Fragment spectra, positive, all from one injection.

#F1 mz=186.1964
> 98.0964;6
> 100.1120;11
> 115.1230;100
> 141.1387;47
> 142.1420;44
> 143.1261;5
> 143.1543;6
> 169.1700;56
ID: Likely formula C10H23N3 ([M+H]+, ion C10H24N3+). tR 19.6 min.
Peak assignments: 98.0964: C6H12N+ (C4H12N2 lost); 100.1120: C6H14N+ (C4H10N2 lost); 115.1230: C6H15N2+ (C4H9N lost); 141.1387: C8H17N2+ (C2H7N lost); 143.1543: C8H19N2+ (C2H5N lost); 169.1700: C10H21N2+ (NH3 lost)

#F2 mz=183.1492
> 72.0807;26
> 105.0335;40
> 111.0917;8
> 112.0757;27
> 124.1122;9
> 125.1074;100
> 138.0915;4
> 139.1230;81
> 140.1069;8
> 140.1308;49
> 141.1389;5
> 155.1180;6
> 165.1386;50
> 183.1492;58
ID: The ion is C10H19N2O+. tR 26.0 min.
Peak assignments: 72.0807: C4H10N+ (C6H9NO lost); 111.0917: C6H11N2+ (C4H8O lost); 112.0757: C6H10NO+ (C4H9N lost); 124.1122: C8H14N+ (C2H5NO lost); 125.1074: C7H13N2+ (C3H6O lost); 138.0915: C8H12NO+ (C2H7N lost); 139.1230: C8H15N2+ (C2H4O lost); 140.1069: C8H14NO+ (C2H5N lost); 141.1389: C8H17N2+ (C2H2O lost); 155.1180: C8H15N2O+ (C2H4 lost); 165.1386: C10H17N2+ (H2O lost); 183.1492: C10H19N2O+ precursor

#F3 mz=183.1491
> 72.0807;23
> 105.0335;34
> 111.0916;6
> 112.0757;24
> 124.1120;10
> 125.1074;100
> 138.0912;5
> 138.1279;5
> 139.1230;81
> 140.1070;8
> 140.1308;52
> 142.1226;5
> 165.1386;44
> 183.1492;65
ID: The ion is C10H19N2O+. tR 27.8 min.
Peak assignments: 72.0807: C4H10N+ (C6H9NO lost); 111.0916: C6H11N2+ (C4H8O lost); 112.0757: C6H10NO+ (C4H9N lost); 124.1120: C8H14N+ (C2H5NO lost); 125.1074: C7H13N2+ (C3H6O lost); 138.0912: C8H12NO+ (C2H7N lost); 138.1279: C9H16N+ (CH3NO lost); 139.1230: C8H15N2+ (C2H4O lost); 140.1070: C8H14NO+ (C2H5N lost); 142.1226: C8H16NO+ (C2H3N lost); 165.1386: C10H17N2+ (H2O lost); 183.1492: C10H19N2O+ precursor

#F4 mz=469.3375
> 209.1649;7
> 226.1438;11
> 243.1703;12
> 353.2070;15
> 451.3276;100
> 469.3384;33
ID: Likely formula C24H44N4O5 ([M+H]+, ion C24H45N4O5+). tR 35.1 min.
Ranked candidates for C24H44N4O5 [M+H]+: O=C1CCCCC(=O)NCCCCCCNC(=O)CC(O)CCC(=O)NCCCCCCN1 (in silico), p=11%; other, p=89%
Peak assignments: 209.1649: C12H21N2O+; 226.1438: C12H20NO3+; 243.1703: C12H23N2O3+; 353.2070: C18H29N2O5+ (C6H16N2 lost); 451.3276: C24H43N4O4+ (H2O lost); 469.3384: C24H45N4O5+ precursor

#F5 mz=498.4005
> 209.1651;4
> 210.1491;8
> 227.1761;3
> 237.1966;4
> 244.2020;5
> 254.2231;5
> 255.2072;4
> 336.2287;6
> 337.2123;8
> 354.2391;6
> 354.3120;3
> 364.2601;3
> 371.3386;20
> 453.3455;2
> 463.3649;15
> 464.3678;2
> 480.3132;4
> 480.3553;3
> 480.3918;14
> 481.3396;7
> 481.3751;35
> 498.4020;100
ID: Likely formula C26H51N5O4 ([M+H]+, ion C26H52N5O4+). tR 35.5 min.
Peak assignments: 209.1651: C12H21N2O+; 210.1491: C12H20NO2+; 227.1761: C12H23N2O2+; 237.1966: C14H25N2O+; 244.2020: C12H26N3O2+; 254.2231: C14H28N3O+; 255.2072: C14H27N2O2+; 336.2287: C20H32O4+•; 354.2391: C18H32N3O4+ (C8H20N2 lost); 354.3120: C20H40N3O2+ (C6H12N2O2 lost); 371.3386: C20H43N4O2+ (C6H9NO2 lost); 453.3455: C24H45N4O4+ (C2H7N lost); 463.3649: C26H47N4O3+ (H2O + NH3 lost); 480.3918: C26H50N5O3+ (H2O lost); 481.3751: C26H49N4O4+ (NH3 lost); 498.4020: C26H52N5O4+ precursor

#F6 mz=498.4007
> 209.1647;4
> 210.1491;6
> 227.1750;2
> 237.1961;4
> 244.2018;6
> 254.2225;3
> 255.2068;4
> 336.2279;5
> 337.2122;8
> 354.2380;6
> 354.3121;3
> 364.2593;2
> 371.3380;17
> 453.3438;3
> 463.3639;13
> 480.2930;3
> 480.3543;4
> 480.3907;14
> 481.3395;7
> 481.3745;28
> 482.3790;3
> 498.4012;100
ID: Likely formula C26H51N5O4 ([M+H]+, ion C26H52N5O4+). tR 36.2 min.
Peak assignments: 209.1647: C12H21N2O+; 210.1491: C12H20NO2+; 227.1750: C12H23N2O2+; 237.1961: C14H25N2O+; 244.2018: C12H26N3O2+; 254.2225: C14H28N3O+; 255.2068: C14H27N2O2+; 336.2279: C20H32O4+•; 354.2380: C18H32N3O4+ (C8H20N2 lost); 354.3121: C20H40N3O2+ (C6H12N2O2 lost); 371.3380: C20H43N4O2+ (C6H9NO2 lost); 453.3438: C24H45N4O4+ (C2H7N lost); 463.3639: C26H47N4O3+ (H2O + NH3 lost); 480.3907: C26H50N5O3+ (H2O lost); 481.3745: C26H49N4O4+ (NH3 lost); 498.4012: C26H52N5O4+ precursor

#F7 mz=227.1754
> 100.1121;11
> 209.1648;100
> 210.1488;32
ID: The ion is C12H23N2O2+. tR 38.8 min.
Peak assignments: 100.1121: C6H14N+ (C6H9NO2 lost); 209.1648: C12H21N2O+ (H2O lost); 210.1488: C12H20NO2+ (NH3 lost)

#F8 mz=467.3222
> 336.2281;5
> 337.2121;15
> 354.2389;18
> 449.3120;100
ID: The ion is C24H43N4O5+. tR 38.9 min.
Peak assignments: 336.2281: C18H30N3O3+ (C6H13NO2 lost); 337.2121: C18H29N2O4+ (C6H14N2O lost); 354.2389: C18H32N3O4+ (C6H11NO lost); 449.3120: C24H41N4O4+ (H2O lost)

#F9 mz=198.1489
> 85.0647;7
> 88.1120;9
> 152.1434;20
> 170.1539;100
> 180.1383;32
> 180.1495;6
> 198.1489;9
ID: The ion is C11H20NO2+. tR 39.4 min.
Peak assignments: 85.0647: C5H9O+ (C6H11NO lost); 88.1120: C5H14N+ (C6H6O2 lost); 152.1434: C10H18N+ (CH2O2 lost); 170.1539: C10H20NO+ (CO lost); 180.1383: C11H18NO+ (H2O lost); 198.1489: C11H20NO2+ precursor

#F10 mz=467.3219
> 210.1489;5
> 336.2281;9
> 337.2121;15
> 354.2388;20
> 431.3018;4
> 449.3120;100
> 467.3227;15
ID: The ion is C24H43N4O5+. tR 39.5 min.
Peak assignments: 210.1489: C12H20NO2+; 336.2281: C18H30N3O3+ (C6H13NO2 lost); 337.2121: C18H29N2O4+ (C6H14N2O lost); 354.2388: C18H32N3O4+ (C6H11NO lost); 431.3018: C24H39N4O3+ (2 H2O lost); 449.3120: C24H41N4O4+ (H2O lost); 467.3227: C24H43N4O5+ precursor

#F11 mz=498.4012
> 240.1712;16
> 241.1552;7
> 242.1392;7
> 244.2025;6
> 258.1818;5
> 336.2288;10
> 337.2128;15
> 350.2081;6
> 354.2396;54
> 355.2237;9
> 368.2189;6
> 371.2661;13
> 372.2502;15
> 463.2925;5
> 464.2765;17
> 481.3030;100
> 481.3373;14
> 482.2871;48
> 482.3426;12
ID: Unknown. tR 39.6 min.

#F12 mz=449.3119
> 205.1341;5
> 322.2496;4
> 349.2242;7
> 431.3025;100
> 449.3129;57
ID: The ion is C24H41N4O4+. tR 39.8 min.
Peak assignments: 205.1341: C12H17N2O+; 322.2496: C18H32N3O2+ (C6H9NO2 lost); 349.2242: C18H29N4O3+ (C6H12O lost); 431.3025: C24H39N4O3+ (H2O lost); 449.3129: C24H41N4O4+ precursor

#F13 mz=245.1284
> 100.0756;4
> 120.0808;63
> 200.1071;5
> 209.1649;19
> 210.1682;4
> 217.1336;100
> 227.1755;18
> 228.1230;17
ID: cyclo(L-Phe-D-Pro), O=C1NC(Cc2ccccc2)C(=O)N2CCCC12 or a close isomer (C14H16N2O2, [M+H]+). Likely class: Carboxylic acids and derivatives. tR 40.0 min.
Ranked candidates for C14H16N2O2 [M+H]+: cyclo(L-Phe-D-Pro), O=C1NC(Cc2ccccc2)C(=O)N2CCCC12, p=91%; other, p=9%
Peak assignments: 100.0756: C5H10NO+ (C9H7NO lost); 120.0808: C8H10N+ (C6H7NO2 lost); 200.1071: C13H14NO+ (CH3NO lost); 217.1336: C13H17N2O+ (CO lost)

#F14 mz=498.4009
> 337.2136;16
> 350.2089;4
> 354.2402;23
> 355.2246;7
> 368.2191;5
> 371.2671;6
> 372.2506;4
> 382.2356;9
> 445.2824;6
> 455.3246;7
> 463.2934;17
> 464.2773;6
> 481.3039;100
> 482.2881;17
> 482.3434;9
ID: Not annotated. tR 40.1 min.

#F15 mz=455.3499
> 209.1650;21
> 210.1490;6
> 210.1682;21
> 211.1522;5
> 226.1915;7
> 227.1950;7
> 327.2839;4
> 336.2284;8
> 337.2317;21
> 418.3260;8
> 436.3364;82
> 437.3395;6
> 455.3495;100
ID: No confident match or formula. tR 40.2 min.

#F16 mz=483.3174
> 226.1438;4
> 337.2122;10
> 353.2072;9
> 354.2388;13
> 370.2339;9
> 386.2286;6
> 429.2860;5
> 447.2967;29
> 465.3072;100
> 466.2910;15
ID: Likely formula C24H42N4O6 ([M+H]+, ion C24H43N4O6+). tR 40.4 min.
Peak assignments: 226.1438: C12H20NO3+; 337.2122: C18H29N2O4+ (C6H14N2O2 lost); 353.2072: C18H29N2O5+ (C6H14N2O lost); 354.2388: C18H32N3O4+ (C6H11NO2 lost); 370.2339: C18H32N3O5+ (C6H11NO lost); 386.2286: C18H32N3O6+ (C6H11N lost); 429.2860: C24H37N4O3+ (3 H2O lost); 447.2967: C24H39N4O4+ (2 H2O lost); 465.3072: C24H41N4O5+ (H2O lost); 466.2910: C24H40N3O6+ (NH3 lost)

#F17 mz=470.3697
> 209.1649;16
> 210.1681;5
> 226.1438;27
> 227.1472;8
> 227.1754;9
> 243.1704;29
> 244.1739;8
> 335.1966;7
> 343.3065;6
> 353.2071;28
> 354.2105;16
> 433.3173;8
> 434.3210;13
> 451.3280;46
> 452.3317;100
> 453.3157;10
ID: No annotation. tR 40.5 min.

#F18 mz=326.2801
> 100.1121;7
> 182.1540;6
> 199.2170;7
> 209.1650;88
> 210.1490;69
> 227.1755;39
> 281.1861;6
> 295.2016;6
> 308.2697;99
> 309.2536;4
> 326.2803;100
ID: The ion is C18H36N3O2+. tR 40.6 min.
Ranked candidates for C18H35N3O2 [M+H]+: O=C1CCCCC(=O)NCCCCCCNCCCCCCN1 (in silico), p=14%; other, p=86%
Peak assignments: 100.1121: C6H14N+; 182.1540: C11H20NO+ (C7H16N2O lost); 199.2170: C12H27N2+ (C6H9NO2 lost); 209.1650: C12H21N2O+ (C6H15NO lost); 210.1490: C12H20NO2+ (C6H16N2 lost); 227.1755: C12H23N2O2+ (C6H13N lost); 308.2697: C18H34N3O+ (H2O lost); 309.2536: C18H33N2O2+ (NH3 lost); 326.2803: C18H36N3O2+ precursor

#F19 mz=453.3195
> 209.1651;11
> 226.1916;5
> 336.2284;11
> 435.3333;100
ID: No annotation. tR 40.6 min.

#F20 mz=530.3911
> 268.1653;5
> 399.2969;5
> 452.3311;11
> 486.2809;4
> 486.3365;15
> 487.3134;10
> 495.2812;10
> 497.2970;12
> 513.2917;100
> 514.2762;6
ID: No confident match or formula. tR 40.7 min.

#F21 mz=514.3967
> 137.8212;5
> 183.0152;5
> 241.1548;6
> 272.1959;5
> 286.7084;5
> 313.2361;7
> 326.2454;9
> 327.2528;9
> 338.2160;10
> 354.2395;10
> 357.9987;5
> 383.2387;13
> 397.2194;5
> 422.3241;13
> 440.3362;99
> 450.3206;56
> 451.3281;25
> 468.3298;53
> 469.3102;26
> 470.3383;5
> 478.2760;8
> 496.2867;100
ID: Unknown. tR 41.0 min.

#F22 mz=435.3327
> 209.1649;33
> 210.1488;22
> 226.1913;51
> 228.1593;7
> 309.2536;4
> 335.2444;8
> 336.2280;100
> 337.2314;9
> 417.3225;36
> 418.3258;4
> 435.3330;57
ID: The ion is C24H43N4O3+. Another ion of the same compound would help confirm this. tR 41.2 min.
Peak assignments: 209.1649: C12H21N2O+; 210.1488: C12H20NO2+; 226.1913: C12H24N3O+; 228.1593: C12H22NO3+; 309.2536: C18H33N2O2+ (C6H10N2O lost); 335.2444: C18H31N4O2+ (C6H12O lost); 336.2280: C18H30N3O3+ (C6H13N lost); 417.3225: C24H41N4O2+ (H2O lost); 435.3330: C24H43N4O3+ precursor

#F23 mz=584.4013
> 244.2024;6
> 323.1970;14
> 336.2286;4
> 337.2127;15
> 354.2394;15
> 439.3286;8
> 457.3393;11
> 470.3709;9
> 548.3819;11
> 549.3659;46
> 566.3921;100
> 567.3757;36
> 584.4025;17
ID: Likely formula C29H53N5O7 ([M+H]+, ion C29H54N5O7+). Likely class: Fatty Acyls. tR 41.7 min.
Peak assignments: 244.2024: C12H26N3O2+; 323.1970: C17H27N2O4+; 336.2286: C18H30N3O3+; 337.2127: C18H29N2O4+; 354.2394: C18H32N3O4+; 439.3286: C23H43N4O4+ (C6H11NO3 lost); 457.3393: C23H45N4O5+ (C6H9NO2 lost); 470.3709: C24H48N5O4+ (C5H6O3 lost); 548.3819: C29H50N5O5+ (2 H2O lost); 549.3659: C29H49N4O6+ (H2O + NH3 lost); 566.3921: C29H52N5O6+ (H2O lost); 567.3757: C29H51N4O7+ (NH3 lost); 584.4025: C29H54N5O7+ precursor

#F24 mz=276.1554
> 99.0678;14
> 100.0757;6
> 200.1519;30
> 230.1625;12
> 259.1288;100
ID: Formula C11H21N3O5 ([M+H]+), rings plus double bonds: 3. No structure assigned. tR 41.8 min.
Peak assignments: 100.0757: C5H10NO+ (C6H12N2O4 lost); 259.1288: C11H19N2O5+ (NH3 lost)

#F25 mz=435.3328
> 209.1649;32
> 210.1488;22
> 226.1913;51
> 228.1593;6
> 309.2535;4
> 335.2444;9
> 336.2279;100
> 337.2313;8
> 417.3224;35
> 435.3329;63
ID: The ion is C24H43N4O3+. Another ion of the same compound would help confirm this. tR 42.2 min.
Peak assignments: 209.1649: C12H21N2O+; 210.1488: C12H20NO2+; 226.1913: C12H24N3O+; 228.1593: C12H22NO3+; 309.2535: C18H33N2O2+ (C6H10N2O lost); 335.2444: C18H31N4O2+ (C6H12O lost); 336.2279: C18H30N3O3+ (C6H13N lost); 417.3224: C24H41N4O2+ (H2O lost); 435.3329: C24H43N4O3+ precursor

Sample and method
Source given for the study: environmental samples
Mass spectrometer: LTQ Orbitrap Velos Pro
Preparation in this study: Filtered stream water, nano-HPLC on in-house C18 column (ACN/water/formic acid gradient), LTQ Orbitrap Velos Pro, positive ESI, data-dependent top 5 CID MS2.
Health: hydraulic fracturing unimpacted
Microcosm type: abiotic
Treatment: DBNPA biocide
Material: stream water
Time: day 0
Setting: West Elk stream
Dataset: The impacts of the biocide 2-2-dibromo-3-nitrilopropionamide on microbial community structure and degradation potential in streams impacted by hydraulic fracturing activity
